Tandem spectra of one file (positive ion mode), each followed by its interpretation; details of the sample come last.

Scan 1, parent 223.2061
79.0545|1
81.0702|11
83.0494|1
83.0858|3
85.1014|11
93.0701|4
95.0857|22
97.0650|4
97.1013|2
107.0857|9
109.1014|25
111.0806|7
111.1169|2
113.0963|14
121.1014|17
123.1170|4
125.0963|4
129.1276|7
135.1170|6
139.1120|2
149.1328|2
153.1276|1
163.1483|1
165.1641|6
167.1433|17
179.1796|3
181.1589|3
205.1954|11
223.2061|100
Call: Likely formula C15H26O ([M+H]+, ion C15H27O+). Elutes at 650 s.
Fragment ions: 79.0545: C6H7+ | 81.0702: C6H9+ | 83.0494: C5H7O+ | 83.0858: C6H11+ | 85.1014: C6H13+ | 93.0701: C7H9+ | 95.0857: C7H11+ | 97.0650: C6H9O+ | 97.1013: C7H13+ | 107.0857: C8H11+ | 109.1014: C8H13+ | 111.0806: C7H11O+ | 111.1169: C8H15+ | 113.0963: C7H13O+ | 121.1014: C9H13+ | 123.1170: C9H15+ | 125.0963: C8H13O+ loss of C7H14 | 129.1276: C8H17O+ loss of C7H10 | 135.1170: C10H15+ loss of C5H12O | 139.1120: C9H15O+ loss of C6H12 | 149.1328: C11H17+ loss of C4H10O | 153.1276: C10H17O+ loss of C5H10 | 163.1483: C12H19+ loss of C3H8O | 165.1641: C12H21+ loss of C3H6O | 167.1433: C11H19O+ loss of C4H8 | 179.1796: C13H23+ loss of C2H4O | 181.1589: C12H21O+ loss of C3H6 | 205.1954: C15H25+ loss of H2O | 223.2061: C15H27O+ (precursor)

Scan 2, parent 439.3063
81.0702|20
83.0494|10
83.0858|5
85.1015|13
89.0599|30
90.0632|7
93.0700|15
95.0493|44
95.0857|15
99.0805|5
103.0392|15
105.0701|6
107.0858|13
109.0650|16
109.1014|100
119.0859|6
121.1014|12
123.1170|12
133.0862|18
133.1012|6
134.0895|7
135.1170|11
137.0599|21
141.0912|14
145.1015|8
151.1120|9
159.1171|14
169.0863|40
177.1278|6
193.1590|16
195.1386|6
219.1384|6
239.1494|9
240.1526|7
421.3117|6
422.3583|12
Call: Likely formula C25H42O6 ([M+H]+, ion C25H43O6+). Elutes at 651 s.
Fragment ions: 81.0702: C6H9+ | 83.0494: C5H7O+ | 83.0858: C6H11+ | 85.1015: C6H13+ | 93.0700: C7H9+ | 95.0493: C6H7O+ | 95.0857: C7H11+ | 99.0805: C6H11O+ | 103.0392: C4H7O3+ | 105.0701: C8H9+ | 107.0858: C8H11+ | 109.0650: C7H9O+ | 109.1014: C8H13+ | 119.0859: C9H11+ | 121.1014: C9H13+ | 123.1170: C9H15+ | 135.1170: C10H15+ | 137.0599: C8H9O2+ | 141.0912: C8H13O2+ | 145.1015: C11H13+ | 151.1120: C10H15O+ | 159.1171: C12H15+ | 169.0863: C9H13O3+ | 177.1278: C12H17O+ | 193.1590: C13H21O+ | 195.1386: C12H19O2+ | 219.1384: C14H19O2+ | 239.1494: C10H23O6+

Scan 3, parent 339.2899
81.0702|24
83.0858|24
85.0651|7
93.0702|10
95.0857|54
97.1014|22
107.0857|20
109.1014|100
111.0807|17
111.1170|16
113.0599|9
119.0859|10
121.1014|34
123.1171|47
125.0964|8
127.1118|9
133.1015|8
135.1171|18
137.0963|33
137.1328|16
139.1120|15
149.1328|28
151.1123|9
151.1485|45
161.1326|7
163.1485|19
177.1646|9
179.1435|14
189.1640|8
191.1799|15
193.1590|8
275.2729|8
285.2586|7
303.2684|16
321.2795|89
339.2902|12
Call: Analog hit: FA 18:2 | [M+H]+ | delta +58.0419 | +C3H6O. Likely C21H38O3, observed as [M+H]+. The scaffold is a hypothesis. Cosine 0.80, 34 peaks. Elutes at 647 s.
Fragment ions: 81.0702: C6H9+ | 83.0858: C6H11+ | 93.0702: C7H9+ | 95.0857: C7H11+ | 97.1014: C7H13+ | 107.0857: C8H11+ | 109.1014: C8H13+ | 111.0807: C7H11O+ | 111.1170: C8H15+ | 119.0859: C9H11+ | 121.1014: C9H13+ | 123.1171: C9H15+ | 125.0964: C8H13O+ | 135.1171: C10H15+ | 137.0963: C9H13O+ | 137.1328: C10H17+ | 139.1120: C9H15O+ | 149.1328: C11H17+ | 151.1123: C10H15O+ | 151.1485: C11H19+ | 161.1326: C12H17+ | 163.1485: C12H19+ | 179.1435: C12H19O+ | 193.1590: C13H21O+ | 303.2684: C21H35O+ loss of 2 H2O | 321.2795: C21H37O2+ loss of H2O | 339.2902: C21H39O3+ (precursor)

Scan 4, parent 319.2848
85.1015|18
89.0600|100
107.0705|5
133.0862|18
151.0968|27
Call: [M+H]+, C18H38O4, CCCCCCCCCCCCOCCOCCOCCO, Triethylene Glycol Monododecyl Ether [level 2] Branching and double-bond position are not determined by this spectrum. Elutes at 655 s.
Fragment ions: 85.1015: C6H13+ | 107.0705: C4H11O3+ | 151.0968: C6H15O4+

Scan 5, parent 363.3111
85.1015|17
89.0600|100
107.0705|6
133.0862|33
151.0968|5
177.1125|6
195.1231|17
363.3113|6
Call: Composition C20H43O5+; not identified further. Class: Organooxygen compounds. Elutes at 655 s.
Fragment ions: 85.1015: C6H13+ | 107.0705: C4H11O3+ | 151.0968: C6H15O4+ | 195.1231: C8H19O5+ | 363.3113: C20H43O5+ (precursor)

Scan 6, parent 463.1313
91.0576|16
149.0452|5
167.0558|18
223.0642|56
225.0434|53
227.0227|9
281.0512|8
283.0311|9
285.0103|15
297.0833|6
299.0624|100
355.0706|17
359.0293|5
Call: Composition C23H22F3N2O3S+; not identified further. Elutes at 655 s.
Fragment ions: 91.0576: C4H11S+ | 299.0624: C16H9F2N2O2+ | 355.0706: C19H10F3N2O2+

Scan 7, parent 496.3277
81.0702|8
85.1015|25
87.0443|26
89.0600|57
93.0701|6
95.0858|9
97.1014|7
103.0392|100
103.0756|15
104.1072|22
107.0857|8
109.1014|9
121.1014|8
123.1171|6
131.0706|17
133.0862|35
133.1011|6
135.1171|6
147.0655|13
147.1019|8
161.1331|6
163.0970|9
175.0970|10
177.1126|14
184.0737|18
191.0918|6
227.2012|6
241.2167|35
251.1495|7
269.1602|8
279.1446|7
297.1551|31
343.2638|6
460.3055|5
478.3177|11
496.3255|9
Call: Tentative composition C27H46NO7+. Elutes at 651 s.
Fragment ions: 81.0702: C6H9+ | 85.1015: C6H13+ | 87.0443: C4H7O2+ | 93.0701: C7H9+ | 95.0858: C7H11+ | 97.1014: C7H13+ | 103.0392: C4H7O3+ | 103.0756: C5H11O2+ | 104.1072: C5H14NO+ | 107.0857: C8H11+ | 109.1014: C8H13+ | 121.1014: C9H13+ | 123.1171: C9H15+ | 131.0706: C6H11O3+ | 135.1171: C10H15+ | 147.0655: C6H11O4+ | 147.1019: C7H15O3+ | 161.1331: C12H17+ | 163.0970: C7H15O4+ | 175.0970: C8H15O4+ | 184.0737: C9H12O4+• | 191.0918: C8H15O5+ | 227.2012: C14H27O2+ | 241.2167: C15H29O2+ | 251.1495: C11H23O6+ | 269.1602: C11H25O7+ | 279.1446: C12H23O7+ | 343.2638: C23H35O2+ | 460.3055: C27H42NO5+ loss of 2 H2O | 478.3177: C27H44NO6+ loss of H2O | 496.3255: C27H46NO7+ (precursor)

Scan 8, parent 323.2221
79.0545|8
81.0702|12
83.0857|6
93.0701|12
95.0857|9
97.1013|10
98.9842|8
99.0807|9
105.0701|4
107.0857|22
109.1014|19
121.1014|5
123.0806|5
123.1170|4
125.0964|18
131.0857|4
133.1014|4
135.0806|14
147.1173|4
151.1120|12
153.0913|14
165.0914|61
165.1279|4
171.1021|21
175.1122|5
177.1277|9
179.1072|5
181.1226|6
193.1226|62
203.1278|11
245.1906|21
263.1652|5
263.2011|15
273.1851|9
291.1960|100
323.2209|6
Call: Composition C19H31O4+; not identified further. Elutes at 648 s.
Fragment ions: 79.0545: C6H7+ | 81.0702: C6H9+ | 83.0857: C6H11+ | 93.0701: C7H9+ | 95.0857: C7H11+ | 97.1013: C7H13+ | 99.0807: C6H11O+ | 107.0857: C8H11+ | 109.1014: C8H13+ | 121.1014: C9H13+ | 123.0806: C8H11O+ | 123.1170: C9H15+ | 125.0964: C8H13O+ | 135.0806: C9H11O+ | 147.1173: C11H15+ | 151.1120: C10H15O+ | 153.0913: C9H13O2+ | 165.0914: C10H13O2+ | 165.1279: C11H17O+ | 171.1021: C9H15O3+ | 175.1122: C12H15O+ | 177.1277: C12H17O+ | 179.1072: C11H15O2+ | 181.1226: C11H17O2+ | 193.1226: C12H17O2+ | 203.1278: C10H19O4+ | 245.1906: C17H25O+ loss of C2H6O3 | 263.1652: C16H23O3+ loss of C3H8O | 263.2011: C17H27O2+ loss of C2H4O2 | 273.1851: C18H25O2+ loss of CH6O2 | 291.1960: C18H27O3+ loss of CH4O | 323.2209: C19H31O4+ (precursor)

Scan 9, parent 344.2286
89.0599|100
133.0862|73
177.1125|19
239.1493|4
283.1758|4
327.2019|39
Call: heptaethylene glycol, OCCOCCOCCOCCOCCOCCOCCO or a close isomer (C14H30O8, [M+NH4]+). Class: Organooxygen compounds. Elutes at 660 s.
Chance of each structure for C14H30O8 [M+NH4]+: heptaethylene glycol, OCCOCCOCCOCCOCCOCCOCCO, p=0.48 | something else, p=0.52
Fragment ions: 89.0599: C4H9O2+ | 177.1125: C8H17O4+ | 327.2019: C14H31O8+ loss of NH3

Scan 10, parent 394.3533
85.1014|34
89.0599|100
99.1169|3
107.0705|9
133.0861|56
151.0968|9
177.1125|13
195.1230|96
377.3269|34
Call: Likely formula C21H44O5 ([M+NH4]+, ion C21H48NO5+). Class: Organooxygen compounds. Elutes at 656 s.
Chance of each structure for C21H44O5 [M+NH4]+: 2-[2-[2-(2-tridecoxyethoxy)ethoxy]ethoxy]ethanol, CCCCCCCCCCCCCOCCOCCOCCOCCO, p=0.13 | 2-[2-[2-(2-tridecan-7-yloxyethoxy)ethoxy]ethoxy]ethanol, CCCCCCC(CCCCCC)OCCOCCOCCOCCO, p=0.06 | CCCCCCCCCCCC(C)OCCOCCOCCOCCO (in silico), p=0.04 | something else, p=0.77
Fragment ions: 85.1014: C6H13+ | 107.0705: C4H11O3+ | 151.0968: C6H15O4+ | 195.1230: C8H19O5+ | 377.3269: C21H45O5+ loss of NH3

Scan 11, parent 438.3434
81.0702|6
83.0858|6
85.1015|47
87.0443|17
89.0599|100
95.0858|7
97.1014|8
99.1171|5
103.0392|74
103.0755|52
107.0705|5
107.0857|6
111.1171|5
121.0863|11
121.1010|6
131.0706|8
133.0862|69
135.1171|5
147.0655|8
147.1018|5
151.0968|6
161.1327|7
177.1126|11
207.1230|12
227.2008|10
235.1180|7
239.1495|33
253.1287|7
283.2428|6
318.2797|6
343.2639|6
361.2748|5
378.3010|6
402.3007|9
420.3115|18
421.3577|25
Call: Likely formula C22H44O7 ([M+NH4]+, ion C22H48NO7+). Elutes at 650 s.
Chance of each structure for C22H44O7 [M+NH4]+: 3,6,9,12,15-Pentaoxaheptacosanoicacid, CCCCCCCCCCCCOCCOCCOCCOCCOCC(=O)O, p=0.30 | CCCCCCCCCCCCOC(=O)COCCOCCOCCOCCO (in silico), p=0.03 | something else, p=0.67
Fragment ions: 81.0702: C6H9+ | 83.0858: C6H11+ | 85.1015: C6H13+ | 87.0443: C4H7O2+ | 89.0599: C4H9O2+ | 95.0858: C7H11+ | 97.1014: C7H13+ | 99.1171: C7H15+ | 103.0392: C4H7O3+ | 103.0755: C5H11O2+ | 107.0705: C4H11O3+ | 107.0857: C8H11+ | 111.1171: C8H15+ | 121.0863: C5H13O3+ | 121.1010: C9H13+ | 131.0706: C6H11O3+ | 135.1171: C10H15+ | 147.0655: C6H11O4+ | 147.1018: C7H15O3+ | 151.0968: C6H15O4+ | 161.1327: C12H17+ | 177.1126: C8H17O4+ | 207.1230: C9H19O5+ | 227.2008: C14H27O2+ | 235.1180: C10H19O6+ | 239.1495: C10H23O6+ | 253.1287: C10H21O7+ | 318.2797: C21H36NO+

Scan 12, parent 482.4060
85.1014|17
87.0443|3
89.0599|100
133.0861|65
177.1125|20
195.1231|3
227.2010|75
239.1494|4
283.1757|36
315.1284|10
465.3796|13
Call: Likely formula C25H52O7 ([M+NH4]+, ion C25H56NO7+). Class: Organooxygen compounds. Elutes at 659 s.
Chance of each structure for C25H52O7 [M+NH4]+: CCCCCCCCCCCCCOCCOCCOCCOCCOCCOCCO, p=0.30 | CC(C)CCCCCCCCCCOCCOCCOCCOCCOCCOCCO, p=0.09 | something else, p=0.61
Fragment ions: 85.1014: C6H13+ | 227.2010: C14H27O2+ | 283.1757: C12H27O7+ | 465.3796: C25H53O7+ loss of NH3

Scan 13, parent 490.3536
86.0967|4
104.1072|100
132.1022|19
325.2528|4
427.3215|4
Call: Composition C29H48NO5+; not identified further. Elutes at 659 s.
Fragment ions: 104.1072: C5H14NO+ | 132.1022: C6H14NO2+ | 325.2528: C23H33O+

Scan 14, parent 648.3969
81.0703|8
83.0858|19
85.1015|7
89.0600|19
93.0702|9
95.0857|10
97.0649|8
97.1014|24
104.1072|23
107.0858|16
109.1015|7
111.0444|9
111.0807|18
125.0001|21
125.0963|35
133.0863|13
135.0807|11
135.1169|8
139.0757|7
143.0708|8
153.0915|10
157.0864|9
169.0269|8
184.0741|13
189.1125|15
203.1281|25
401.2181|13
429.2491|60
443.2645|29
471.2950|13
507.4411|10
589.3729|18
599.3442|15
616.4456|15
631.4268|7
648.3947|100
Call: Composition C32H58NO12+; not identified further. Elutes at 650 s.
Fragment ions: 81.0703: C6H9+ | 83.0858: C6H11+ | 85.1015: C6H13+ | 89.0600: C4H9O2+ | 93.0702: C7H9+ | 95.0857: C7H11+ | 97.0649: C6H9O+ | 97.1014: C7H13+ | 107.0858: C8H11+ | 109.1015: C8H13+ | 111.0444: C6H7O2+ | 111.0807: C7H11O+ | 125.0963: C8H13O+ | 135.0807: C9H11O+ | 135.1169: C10H15+ | 139.0757: C8H11O2+ | 143.0708: C7H11O3+ | 153.0915: C9H13O2+ | 157.0864: C8H13O3+ | 184.0741: C9H12O4+• | 189.1125: C9H17O4+ | 203.1281: C10H19O4+ | 401.2181: C20H33O8+ | 429.2491: C22H37O8+ | 443.2645: C23H39O8+ | 471.2950: C25H43O8+ | 599.3442: C31H51O11+ loss of CH7NO | 648.3947: C32H58NO12+ (precursor)

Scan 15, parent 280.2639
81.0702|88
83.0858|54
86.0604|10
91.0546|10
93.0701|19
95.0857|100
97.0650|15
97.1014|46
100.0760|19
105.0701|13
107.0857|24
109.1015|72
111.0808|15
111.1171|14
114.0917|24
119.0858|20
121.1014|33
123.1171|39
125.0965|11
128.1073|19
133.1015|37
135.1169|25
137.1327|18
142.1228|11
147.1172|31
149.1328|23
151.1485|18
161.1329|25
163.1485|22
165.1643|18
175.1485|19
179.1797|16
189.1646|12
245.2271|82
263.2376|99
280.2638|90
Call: Composition C18H34NO+; not identified further. Elutes at 657 s.
Fragment ions: 81.0702: C6H9+ | 83.0858: C6H11+ | 86.0604: C4H8NO+ | 91.0546: C7H7+ | 93.0701: C7H9+ | 95.0857: C7H11+ | 97.0650: C6H9O+ | 97.1014: C7H13+ | 100.0760: C5H10NO+ | 105.0701: C8H9+ | 107.0857: C8H11+ | 109.1015: C8H13+ | 111.0808: C7H11O+ | 111.1171: C8H15+ | 114.0917: C6H12NO+ | 119.0858: C9H11+ | 121.1014: C9H13+ | 123.1171: C9H15+ | 125.0965: C8H13O+ | 128.1073: C7H14NO+ | 135.1169: C10H15+ | 137.1327: C10H17+ | 142.1228: C8H16NO+ | 147.1172: C11H15+ | 149.1328: C11H17+ | 151.1485: C11H19+ | 163.1485: C12H19+ | 165.1643: C12H21+ | 179.1797: C13H23+ | 245.2271: C18H29+ loss of H2O + NH3 | 263.2376: C18H31O+ loss of NH3 | 280.2638: C18H34NO+ (precursor)

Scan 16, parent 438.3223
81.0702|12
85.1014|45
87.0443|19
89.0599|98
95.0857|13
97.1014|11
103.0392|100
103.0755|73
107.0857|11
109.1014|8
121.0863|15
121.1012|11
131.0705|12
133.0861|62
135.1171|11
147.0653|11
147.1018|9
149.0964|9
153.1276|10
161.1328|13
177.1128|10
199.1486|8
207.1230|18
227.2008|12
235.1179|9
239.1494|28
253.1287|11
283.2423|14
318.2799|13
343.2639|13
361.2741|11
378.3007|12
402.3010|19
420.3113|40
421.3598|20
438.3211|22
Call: Composition C25H44NO5+; not identified further. Elutes at 649 s.
Fragment ions: 81.0702: C6H9+ | 85.1014: C6H13+ | 87.0443: C4H7O2+ | 95.0857: C7H11+ | 97.1014: C7H13+ | 103.0392: C4H7O3+ | 103.0755: C5H11O2+ | 107.0857: C8H11+ | 109.1014: C8H13+ | 121.0863: C5H13O3+ | 121.1012: C9H13+ | 131.0705: C6H11O3+ | 135.1171: C10H15+ | 147.0653: C6H11O4+ | 147.1018: C7H15O3+ | 149.0964: C10H13O+ | 153.1276: C10H17O+ | 161.1328: C12H17+ | 199.1486: C15H19+ | 207.1230: C9H19O5+ | 227.2008: C14H27O2+ | 318.2799: C21H36NO+ | 343.2639: C23H35O2+ loss of C2H9NO3 | 361.2741: C23H37O3+ loss of C2H7NO2 | 378.3007: C23H40NO3+ loss of C2H4O2 | 402.3010: C25H40NO3+ loss of 2 H2O | 420.3113: C25H42NO4+ loss of H2O | 438.3211: C25H44NO5+ (precursor)

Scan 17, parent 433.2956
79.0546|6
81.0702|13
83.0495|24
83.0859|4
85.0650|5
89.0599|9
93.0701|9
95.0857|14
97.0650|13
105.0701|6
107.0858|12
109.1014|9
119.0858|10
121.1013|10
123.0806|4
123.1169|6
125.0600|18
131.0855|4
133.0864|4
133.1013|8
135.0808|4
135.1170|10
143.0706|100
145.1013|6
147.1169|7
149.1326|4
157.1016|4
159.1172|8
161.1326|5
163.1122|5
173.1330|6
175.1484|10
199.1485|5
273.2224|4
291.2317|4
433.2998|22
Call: Composition C26H41O5+; not identified further. Elutes at 648 s.
Fragment ions: 79.0546: C6H7+ | 81.0702: C6H9+ | 83.0495: C5H7O+ | 85.0650: C5H9O+ | 93.0701: C7H9+ | 95.0857: C7H11+ | 97.0650: C6H9O+ | 105.0701: C8H9+ | 107.0858: C8H11+ | 109.1014: C8H13+ | 119.0858: C9H11+ | 121.1013: C9H13+ | 123.0806: C8H11O+ | 123.1169: C9H15+ | 125.0600: C7H9O2+ | 135.0808: C9H11O+ | 135.1170: C10H15+ | 143.0706: C7H11O3+ | 145.1013: C11H13+ | 147.1169: C11H15+ | 149.1326: C11H17+ | 157.1016: C12H13+ | 159.1172: C12H15+ | 161.1326: C12H17+ | 163.1122: C11H15O+ | 173.1330: C13H17+ | 175.1484: C13H19+ | 199.1485: C15H19+ | 433.2998: C26H41O5+ (precursor)

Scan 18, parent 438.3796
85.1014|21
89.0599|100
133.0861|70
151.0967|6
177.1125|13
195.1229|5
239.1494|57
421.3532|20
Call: Likely formula C23H48O6 ([M+NH4]+, ion C23H52NO6+). Class: Organooxygen compounds. Elutes at 658 s.
Chance of each structure for C23H48O6 [M+NH4]+: 2-[2-[2-[2-(2-tridecoxyethoxy)ethoxy]ethoxy]ethoxy]ethanol, CCCCCCCCCCCCCOCCOCCOCCOCCOCCO, p=0.30 | something else, p=0.70
Fragment ions: 85.1014: C6H13+ | 151.0967: C6H15O4+ | 195.1229: C8H19O5+ | 239.1494: C10H23O6+ | 421.3532: C23H49O6+ loss of NH3

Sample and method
Source given for the study: environmental samples
Acquired on: Q Exactive
Preparation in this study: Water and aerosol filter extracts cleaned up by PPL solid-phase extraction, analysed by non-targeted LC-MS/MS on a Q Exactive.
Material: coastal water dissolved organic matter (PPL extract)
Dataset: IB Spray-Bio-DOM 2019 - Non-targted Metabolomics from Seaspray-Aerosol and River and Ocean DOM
